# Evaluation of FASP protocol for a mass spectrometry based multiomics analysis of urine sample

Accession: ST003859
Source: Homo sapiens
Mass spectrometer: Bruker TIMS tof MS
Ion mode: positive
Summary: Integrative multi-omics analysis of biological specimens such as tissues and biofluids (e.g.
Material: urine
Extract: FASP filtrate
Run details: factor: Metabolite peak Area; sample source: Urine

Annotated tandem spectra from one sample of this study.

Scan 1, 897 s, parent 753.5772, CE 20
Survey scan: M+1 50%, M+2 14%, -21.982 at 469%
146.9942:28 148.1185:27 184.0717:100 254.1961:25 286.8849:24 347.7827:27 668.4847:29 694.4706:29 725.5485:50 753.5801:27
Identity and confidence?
Composition C41H83N2NaO6P+; not identified further. Class: Sphingolipids. Another ion of the same compound would help confirm this. Estimated probability 0.96.
Fragment ions: 146.9942: C3H4N2O3P+; 725.5485: C39H79N2NaO6P+ (loss of C2H4); 753.5801: C41H83N2NaO6P+ precursor

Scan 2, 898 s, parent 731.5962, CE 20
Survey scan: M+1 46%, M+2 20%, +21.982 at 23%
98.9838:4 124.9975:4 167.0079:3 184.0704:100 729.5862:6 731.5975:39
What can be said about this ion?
Composition C41H84N2O6P+; not identified further. Class: Sphingolipids. Estimated probability 1.00.
Fragment ions: 184.0704: C5H15NO4P+; 731.5975: C41H84N2O6P+ precursor

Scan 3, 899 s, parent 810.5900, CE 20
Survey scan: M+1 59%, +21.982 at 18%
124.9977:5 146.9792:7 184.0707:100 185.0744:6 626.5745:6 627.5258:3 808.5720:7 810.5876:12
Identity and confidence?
C46H85NO8P+; most likely C46H84NO8P as [M+H]+. No structure assigned. Class: Glycerophospholipids. Estimated probability 0.91.
Fragment ions: 124.9977: C2H6O4P+; 184.0707: C5H15NO4P+; 810.5876: C46H85NO8P+ precursor
